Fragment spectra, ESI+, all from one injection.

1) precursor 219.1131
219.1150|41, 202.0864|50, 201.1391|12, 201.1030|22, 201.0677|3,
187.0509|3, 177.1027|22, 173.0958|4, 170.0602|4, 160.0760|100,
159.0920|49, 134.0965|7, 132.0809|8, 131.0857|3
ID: C12H15N2O2+; most likely C12H14N2O2 as [M+H]+. No structure assigned. Class: Indoles and derivatives. tR 242 s.
Annotated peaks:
- 219.1150 C12H15N2O2+ (precursor)
- 202.0864 C12H12NO2+
- 201.1030 C12H13N2O+
- 177.1027 C10H13N2O+
- 170.0602 C11H8NO+
- 160.0760 C10H10NO+
- 159.0920 C10H11N2+
- 134.0965 C9H12N+
- 132.0809 C9H10N+
Chance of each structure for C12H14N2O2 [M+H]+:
- N-Acetylserotonin, CC(=O)NCCc1c[nH]c2ccc(O)cc12 0.11
- 3a-acetoxyl-1,2,3,3a,8,8a-hexahydropyrrolo-[2,3-b]indol, CC(=O)OC12CCNC1Nc1ccccc12 0.03
- not listed 0.86

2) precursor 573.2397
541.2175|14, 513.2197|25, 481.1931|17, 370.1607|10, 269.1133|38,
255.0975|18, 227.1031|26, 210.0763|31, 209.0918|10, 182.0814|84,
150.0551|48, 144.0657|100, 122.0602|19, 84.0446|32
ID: Composition C24H37N4O12+; not identified further. Class: Carboxylic acids and derivatives. tR 246 s.
Annotated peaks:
- 513.2197 C22H33N4O10+
- 481.1931 C21H29N4O9+
- 370.1607 C16H24N3O7+
- 269.1133 C12H17N2O5+
- 255.0975 C11H15N2O5+
- 227.1031 C10H15N2O4+
- 210.0763 C10H12NO4+
- 209.0918 C10H13N2O3+
- 182.0814 C9H12NO3+
- 150.0551 C8H8NO2+
- 144.0657 C6H10NO3+
- 122.0602 C7H8NO+
- 84.0446 C4H6NO+

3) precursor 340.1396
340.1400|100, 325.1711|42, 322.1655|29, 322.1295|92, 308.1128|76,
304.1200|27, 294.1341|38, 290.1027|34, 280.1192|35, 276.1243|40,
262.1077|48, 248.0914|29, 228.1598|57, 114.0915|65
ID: Composition C16H22NO7+; not identified further. tR 248 s.
Annotated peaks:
- 340.1400 C16H22NO7+ (precursor)
- 322.1295 C16H20NO6+
- 308.1128 C15H18NO6+
- 294.1341 C15H20NO5+
- 290.1027 C15H16NO5+
- 280.1192 C14H18NO5+
- 276.1243 C15H18NO4+
- 262.1077 C14H16NO4+
- 248.0914 C13H14NO4+
- 114.0915 C6H12NO+

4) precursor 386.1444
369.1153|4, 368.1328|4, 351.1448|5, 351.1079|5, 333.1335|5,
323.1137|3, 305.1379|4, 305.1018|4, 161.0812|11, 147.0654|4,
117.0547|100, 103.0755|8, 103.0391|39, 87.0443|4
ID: Composition C17H24NO9+; not identified further. tR 250 s.
Annotated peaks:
- 351.1079 C17H19O8+
- 161.0812 C7H13O4+
- 117.0547 C5H9O3+
- 103.0755 C5H11O2+
- 103.0391 C4H7O3+

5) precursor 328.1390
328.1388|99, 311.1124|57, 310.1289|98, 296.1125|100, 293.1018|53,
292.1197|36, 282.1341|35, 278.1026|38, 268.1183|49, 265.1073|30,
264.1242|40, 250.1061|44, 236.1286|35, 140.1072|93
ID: Composition C15H22NO7+; not identified further. tR 254 s.
Annotated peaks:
- 328.1388 C15H22NO7+ (precursor)
- 311.1124 C15H19O7+
- 310.1289 C15H20NO6+
- 296.1125 C14H18NO6+
- 293.1018 C15H17O6+
- 282.1341 C14H20NO5+
- 278.1026 C14H16NO5+
- 268.1183 C13H18NO5+
- 265.1073 C14H17O5+
- 264.1242 C14H18NO4+
- 236.1286 C13H18NO3+
- 140.1072 C8H14NO+

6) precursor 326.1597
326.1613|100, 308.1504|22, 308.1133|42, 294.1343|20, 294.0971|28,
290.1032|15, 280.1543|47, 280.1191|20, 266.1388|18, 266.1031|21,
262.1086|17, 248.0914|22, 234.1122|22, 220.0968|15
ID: Composition C16H24NO6+; not identified further. tR 254 s.
Annotated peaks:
- 326.1613 C16H24NO6+ (precursor)
- 308.1504 C16H22NO5+
- 294.1343 C15H20NO5+
- 280.1543 C15H22NO4+
- 280.1191 C14H18NO5+
- 266.1388 C14H20NO4+
- 266.1031 C13H16NO5+
- 262.1086 C14H16NO4+
- 248.0914 C13H14NO4+
- 234.1122 C13H16NO3+
- 220.0968 C12H14NO3+

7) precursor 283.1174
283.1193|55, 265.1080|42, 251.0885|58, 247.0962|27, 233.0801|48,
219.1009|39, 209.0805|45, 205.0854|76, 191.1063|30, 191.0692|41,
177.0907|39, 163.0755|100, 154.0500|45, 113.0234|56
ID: Composition C14H19O6+; not identified further. tR 254 s.
Annotated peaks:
- 283.1193 C14H19O6+ (precursor)
- 265.1080 C14H17O5+
- 247.0962 C14H15O4+
- 233.0801 C13H13O4+
- 219.1009 C13H15O3+
- 209.0805 C11H13O4+
- 205.0854 C12H13O3+
- 191.1063 C12H15O2+
- 177.0907 C11H13O2+
- 163.0755 C10H11O2+
- 113.0234 C5H5O3+

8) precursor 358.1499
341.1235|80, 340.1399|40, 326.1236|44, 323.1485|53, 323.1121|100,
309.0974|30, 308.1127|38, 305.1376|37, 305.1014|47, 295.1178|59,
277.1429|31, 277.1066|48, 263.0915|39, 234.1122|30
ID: Composition C16H24NO8+; not identified further. tR 257 s.
Annotated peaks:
- 341.1235 C16H21O8+
- 340.1399 C16H22NO7+
- 326.1236 C15H20NO7+
- 323.1121 C16H19O7+
- 309.0974 C15H17O7+
- 308.1127 C15H18NO6+
- 305.1014 C16H17O6+
- 295.1178 C15H19O6+
- 277.1066 C15H17O5+
- 263.0915 C14H15O5+
- 234.1122 C13H16NO3+

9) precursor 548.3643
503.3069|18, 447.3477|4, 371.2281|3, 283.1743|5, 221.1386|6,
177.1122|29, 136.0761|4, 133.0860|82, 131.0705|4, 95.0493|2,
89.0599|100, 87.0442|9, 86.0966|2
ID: C24H54NO12+; most likely C24H50O12 as [M+NH4]+. No structure assigned. Class: Organooxygen compounds. tR 258 s.
Annotated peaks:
- 503.3069 C22H47O12+
- 221.1386 C10H21O5+
- 177.1122 C8H17O4+
- 133.0860 C6H13O3+
- 89.0599 C4H9O2+
- 87.0442 C4H7O2+
Chance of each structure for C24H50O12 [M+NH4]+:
- CCOCCOCCOCCOCCOCCOCCOCCOCCOCCOCCOCCO (in silico) 0.13
- not listed 0.87

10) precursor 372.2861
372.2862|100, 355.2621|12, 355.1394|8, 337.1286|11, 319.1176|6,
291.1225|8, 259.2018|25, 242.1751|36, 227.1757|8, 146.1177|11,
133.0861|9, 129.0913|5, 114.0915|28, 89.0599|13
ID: C19H38N3O4+; most likely C19H37N3O4 as [M+H]+. No structure assigned. Class: Fatty Acyls. tR 259 s.
Annotated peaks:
- 372.2862 C19H38N3O4+ (precursor)
- 259.2018 C13H27N2O3+
- 242.1751 C13H24NO3+
- 227.1757 C12H23N2O2+
- 146.1177 C7H16NO2+
- 129.0913 C7H13O2+
- 114.0915 C6H12NO+
Chance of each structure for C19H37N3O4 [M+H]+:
- COC(=O)CCCCCNC(=O)CCCCCNC(=O)CCCCCN (in silico) 0.17
- not listed 0.83

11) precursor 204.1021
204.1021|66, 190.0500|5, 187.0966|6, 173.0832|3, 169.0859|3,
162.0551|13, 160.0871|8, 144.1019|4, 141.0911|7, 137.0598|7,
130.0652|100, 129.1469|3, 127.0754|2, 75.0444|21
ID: Composition C12H14NO2+; not identified further. tR 264 s.
Annotated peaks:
- 204.1021 C12H14NO2+ (precursor)
- 162.0551 C9H8NO2+
- 137.0598 C8H9O2+
- 130.0652 C9H8N+
- 75.0444 C3H7O2+

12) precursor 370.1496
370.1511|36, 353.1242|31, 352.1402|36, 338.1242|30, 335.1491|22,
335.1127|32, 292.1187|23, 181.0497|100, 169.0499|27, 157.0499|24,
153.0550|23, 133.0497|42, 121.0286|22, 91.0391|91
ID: Composition C17H24NO8+; not identified further. tR 264 s.
Annotated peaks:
- 370.1511 C17H24NO8+ (precursor)
- 353.1242 C17H21O8+
- 352.1402 C17H22NO7+
- 338.1242 C16H20NO7+
- 335.1127 C17H19O7+
- 292.1187 C15H18NO5+
- 181.0497 C9H9O4+
- 169.0499 C8H9O4+
- 157.0499 C7H9O4+
- 153.0550 C8H9O3+
- 133.0497 C5H9O4+
- 121.0286 C7H5O2+
- 91.0391 C3H7O3+

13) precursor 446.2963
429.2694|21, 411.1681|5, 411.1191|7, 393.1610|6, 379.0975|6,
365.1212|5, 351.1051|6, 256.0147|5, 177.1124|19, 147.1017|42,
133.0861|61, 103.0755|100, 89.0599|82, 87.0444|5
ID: C19H44NO10+; most likely C19H40O10 as [M+NH4]+. No structure assigned. Class: Organooxygen compounds. tR 269 s.
Annotated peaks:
- 429.2694 C19H41O10+
- 177.1124 C8H17O4+
- 147.1017 C7H15O3+
- 133.0861 C6H13O3+
- 103.0755 C5H11O2+
- 89.0599 C4H9O2+
- 87.0444 C4H7O2+
Chance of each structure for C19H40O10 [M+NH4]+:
- nonaethylene glycol monomethyl ether, COCCOCCOCCOCCOCCOCCOCCOCCOCCO 0.25
- not listed 0.75

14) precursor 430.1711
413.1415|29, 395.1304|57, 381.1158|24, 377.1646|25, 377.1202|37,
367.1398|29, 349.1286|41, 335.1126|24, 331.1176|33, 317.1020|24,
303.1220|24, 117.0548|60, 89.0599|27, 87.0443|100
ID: C19H28NO10+; most likely C19H24O10 as [M+NH4]+. No structure assigned. tR 273 s.
Annotated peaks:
- 367.1398 C18H23O8+
- 349.1286 C18H21O7+
- 335.1126 C17H19O7+
- 331.1176 C18H19O6+
- 317.1020 C17H17O6+
- 303.1220 C17H19O5+
- 117.0548 C5H9O3+
- 89.0599 C4H9O2+
- 87.0443 C4H7O2+

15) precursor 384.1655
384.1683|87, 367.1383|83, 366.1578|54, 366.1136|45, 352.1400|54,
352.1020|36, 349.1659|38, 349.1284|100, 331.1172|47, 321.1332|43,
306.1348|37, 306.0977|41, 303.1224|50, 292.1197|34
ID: Not annotated. tR 274 s.

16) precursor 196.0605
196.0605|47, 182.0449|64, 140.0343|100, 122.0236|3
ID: Composition C9H10NO4+; not identified further. Class: Pyridines and derivatives. tR 277 s.
Annotated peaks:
- 196.0605 C9H10NO4+ (precursor)
- 182.0449 C8H8NO4+
- 140.0343 C6H6NO3+

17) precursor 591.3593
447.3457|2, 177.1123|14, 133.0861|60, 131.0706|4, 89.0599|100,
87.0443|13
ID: [M+H]+ of HO-PEG13-OH (C26H54O14); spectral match. C(COCCOCCOCCOCCOCCOCCOCCOCCOCCO)OCCOCCOCCO. tR 278 s.
Annotated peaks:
- 177.1123 C8H17O4+ (*CCOCCOCCOCCO)
- 133.0861 C6H13O3+ (*CCOCCOCCO)
- 131.0706 C6H11O3+
- 89.0599 C4H9O2+ (*CCOCCO)
- 87.0443 C4H7O2+

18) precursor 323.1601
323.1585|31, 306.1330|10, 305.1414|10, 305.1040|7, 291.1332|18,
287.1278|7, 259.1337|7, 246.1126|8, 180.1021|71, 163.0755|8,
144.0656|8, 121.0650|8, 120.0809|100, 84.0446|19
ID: Composition C16H23N2O5+; not identified further. Class: Carboxylic acids and derivatives. tR 280 s.
Annotated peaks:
- 323.1585 C16H23N2O5+ (precursor)
- 306.1330 C16H20NO5+
- 291.1332 C15H19N2O4+
- 246.1126 C14H16NO3+
- 180.1021 C10H14NO2+
- 163.0755 C10H11O2+
- 144.0656 C6H10NO3+
- 121.0650 C8H9O+
- 120.0809 C8H10N+
- 84.0446 C4H6NO+

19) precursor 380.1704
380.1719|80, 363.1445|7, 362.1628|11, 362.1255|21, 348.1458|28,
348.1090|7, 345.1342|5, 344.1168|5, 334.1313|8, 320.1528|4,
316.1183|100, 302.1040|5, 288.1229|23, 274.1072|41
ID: Composition C19H26NO7+; not identified further. tR 282 s.
Annotated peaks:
- 380.1719 C19H26NO7+ (precursor)
- 363.1445 C19H23O7+
- 348.1458 C18H22NO6+
- 345.1342 C19H21O6+
- 316.1183 C17H18NO5+
- 288.1229 C16H18NO4+
- 274.1072 C15H16NO4+

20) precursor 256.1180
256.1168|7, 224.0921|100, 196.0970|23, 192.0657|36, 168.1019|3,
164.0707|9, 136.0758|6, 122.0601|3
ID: Composition C12H18NO5+; not identified further. tR 286 s.
Annotated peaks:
- 256.1168 C12H18NO5+ (precursor)
- 224.0921 C11H14NO4+
- 196.0970 C10H14NO3+
- 192.0657 C10H10NO3+
- 164.0707 C9H10NO2+
- 136.0758 C8H10NO+

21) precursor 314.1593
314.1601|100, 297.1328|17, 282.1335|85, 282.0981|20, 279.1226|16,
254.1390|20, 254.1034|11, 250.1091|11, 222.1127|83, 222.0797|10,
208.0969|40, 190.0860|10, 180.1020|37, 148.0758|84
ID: Composition C15H24NO6+; not identified further. tR 287 s.
Annotated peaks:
- 314.1601 C15H24NO6+ (precursor)
- 297.1328 C15H21O6+
- 282.1335 C14H20NO5+
- 279.1226 C15H19O5+
- 254.1390 C13H20NO4+
- 254.1034 C12H16NO5+
- 222.1127 C12H16NO3+
- 208.0969 C11H14NO3+
- 180.1020 C10H14NO2+
- 148.0758 C9H10NO+

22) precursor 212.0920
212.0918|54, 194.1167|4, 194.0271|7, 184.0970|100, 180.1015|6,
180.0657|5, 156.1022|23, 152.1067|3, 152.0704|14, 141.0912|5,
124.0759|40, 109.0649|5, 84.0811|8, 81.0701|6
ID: Composition C10H14NO4+; not identified further. tR 288 s.
Annotated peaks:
- 212.0918 C10H14NO4+ (precursor)
- 184.0970 C9H14NO3+
- 180.0657 C9H10NO3+
- 156.1022 C8H14NO2+
- 152.0704 C8H10NO2+
- 141.0912 C8H13O2+
- 124.0759 C7H10NO+
- 109.0649 C7H9O+
- 84.0811 C5H10N+
- 81.0701 C6H9+

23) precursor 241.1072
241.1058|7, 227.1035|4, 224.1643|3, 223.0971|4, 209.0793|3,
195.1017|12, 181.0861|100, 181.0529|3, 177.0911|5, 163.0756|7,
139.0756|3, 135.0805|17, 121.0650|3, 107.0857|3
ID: C12H17O5+; most likely C12H16O5 as [M+H]+. No structure assigned. tR 289 s.
Annotated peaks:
- 241.1058 C12H17O5+ (precursor)
- 223.0971 C12H15O4+
- 195.1017 C11H15O3+
- 181.0861 C10H13O3+
- 177.0911 C11H13O2+
- 163.0756 C10H11O2+
- 135.0805 C9H11O+

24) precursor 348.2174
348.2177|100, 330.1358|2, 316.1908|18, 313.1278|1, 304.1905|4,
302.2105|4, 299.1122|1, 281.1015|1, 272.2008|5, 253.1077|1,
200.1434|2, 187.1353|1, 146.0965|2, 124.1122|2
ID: C20H30NO4+; most likely C20H29NO4 as [M+H]+. No structure assigned. tR 290 s.
Annotated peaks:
- 348.2177 C20H30NO4+ (precursor)
- 316.1908 C19H26NO3+
- 304.1905 C18H26NO3+
- 272.2008 C18H26NO+
- 200.1434 C14H18N+
- 146.0965 C10H12N+
- 124.1122 C8H14N+

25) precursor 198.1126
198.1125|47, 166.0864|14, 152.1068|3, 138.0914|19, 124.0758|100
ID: C10H16NO3+; most likely C10H15NO3 as [M+H]+. No structure assigned. tR 304 s.
Annotated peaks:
- 198.1125 C10H16NO3+ (precursor)
- 166.0864 C9H12NO2+
- 138.0914 C8H12NO+
- 124.0758 C7H10NO+

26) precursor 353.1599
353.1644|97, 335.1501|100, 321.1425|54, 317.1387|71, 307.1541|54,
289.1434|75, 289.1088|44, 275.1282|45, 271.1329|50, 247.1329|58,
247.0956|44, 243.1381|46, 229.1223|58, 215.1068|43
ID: No annotation. tR 311 s.

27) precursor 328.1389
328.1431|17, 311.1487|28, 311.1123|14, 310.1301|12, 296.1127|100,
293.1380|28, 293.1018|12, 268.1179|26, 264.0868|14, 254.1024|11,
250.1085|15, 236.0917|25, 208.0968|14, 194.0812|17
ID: Composition C15H22NO7+; not identified further. tR 312 s.
Annotated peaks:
- 328.1431 C15H22NO7+ (precursor)
- 311.1123 C15H19O7+
- 296.1127 C14H18NO6+
- 293.1018 C15H17O6+
- 268.1179 C13H18NO5+
- 264.0868 C13H14NO5+
- 254.1024 C12H16NO5+
- 250.1085 C13H16NO4+
- 236.0917 C12H14NO4+
- 208.0968 C11H14NO3+
- 194.0812 C10H12NO3+

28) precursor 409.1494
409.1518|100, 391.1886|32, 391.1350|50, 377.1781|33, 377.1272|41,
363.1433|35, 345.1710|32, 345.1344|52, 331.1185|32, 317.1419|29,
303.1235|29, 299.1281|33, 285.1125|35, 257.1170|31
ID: C20H25O9+; most likely C20H24O9 as [M+H]+. No structure assigned. tR 313 s.
Annotated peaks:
- 409.1518 C20H25O9+ (precursor)
- 363.1433 C19H23O7+
- 345.1344 C19H21O6+
- 331.1185 C18H19O6+
- 303.1235 C17H19O5+
- 299.1281 C18H19O4+
- 285.1125 C17H17O4+
- 257.1170 C16H17O3+

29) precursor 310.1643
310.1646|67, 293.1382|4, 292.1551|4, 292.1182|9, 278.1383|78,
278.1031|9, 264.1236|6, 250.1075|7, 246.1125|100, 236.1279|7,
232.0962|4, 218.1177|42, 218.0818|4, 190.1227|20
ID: Composition C16H24NO5+; not identified further. tR 313 s.
Annotated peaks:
- 310.1646 C16H24NO5+ (precursor)
- 293.1382 C16H21O5+
- 292.1551 C16H22NO4+
- 278.1383 C15H20NO4+
- 264.1236 C14H18NO4+
- 250.1075 C13H16NO4+
- 246.1125 C14H16NO3+
- 236.1279 C13H18NO3+
- 232.0962 C13H14NO3+
- 218.1177 C13H16NO2+
- 190.1227 C12H16NO+

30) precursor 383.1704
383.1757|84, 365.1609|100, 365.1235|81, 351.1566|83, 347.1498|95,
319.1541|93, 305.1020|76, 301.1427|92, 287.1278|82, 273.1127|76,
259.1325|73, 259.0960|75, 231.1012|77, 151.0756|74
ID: Unassigned. tR 315 s.

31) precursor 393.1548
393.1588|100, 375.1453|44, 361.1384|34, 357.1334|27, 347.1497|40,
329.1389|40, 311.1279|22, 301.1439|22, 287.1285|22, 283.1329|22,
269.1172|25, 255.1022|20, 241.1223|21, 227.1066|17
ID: Not annotated. tR 317 s.

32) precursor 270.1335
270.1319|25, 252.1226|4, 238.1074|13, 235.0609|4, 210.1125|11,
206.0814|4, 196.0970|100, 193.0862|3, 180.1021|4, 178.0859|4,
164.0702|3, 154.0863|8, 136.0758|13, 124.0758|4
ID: Composition C13H20NO5+; not identified further. tR 318 s.
Annotated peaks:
- 270.1319 C13H20NO5+ (precursor)
- 238.1074 C12H16NO4+
- 210.1125 C11H16NO3+
- 196.0970 C10H14NO3+
- 180.1021 C10H14NO2+
- 178.0859 C10H12NO2+
- 154.0863 C8H12NO2+
- 136.0758 C8H10NO+
- 124.0758 C7H10NO+

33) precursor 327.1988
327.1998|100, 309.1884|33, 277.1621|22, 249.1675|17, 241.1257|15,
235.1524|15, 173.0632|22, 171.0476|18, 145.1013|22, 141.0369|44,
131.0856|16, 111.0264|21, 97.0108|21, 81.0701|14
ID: Composition C18H31O3S+; not identified further. tR 320 s.
Annotated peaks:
- 327.1998 C18H31O3S+ (precursor)
- 309.1884 C18H29O2S+
- 277.1621 C17H25OS+
- 249.1675 C16H25S+
- 241.1257 C13H21O2S+
- 235.1524 C15H23S+
- 173.0632 C8H13O2S+
- 171.0476 C8H11O2S+
- 145.1013 C11H13+
- 141.0369 C7H9OS+
- 131.0856 C10H11+
- 111.0264 C6H7S+
- 97.0108 C5H5S+
- 81.0701 C6H9+

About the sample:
Source given for the study: environmental samples
MS platform: Q-Exactive
Preparation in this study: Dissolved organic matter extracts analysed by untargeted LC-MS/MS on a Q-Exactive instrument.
This injection: method: Q-Exactive LC-MS/MS; material: seawater dissolved organic matter extract
Dataset: DOM Scripps Pier - 02162016
Keywords: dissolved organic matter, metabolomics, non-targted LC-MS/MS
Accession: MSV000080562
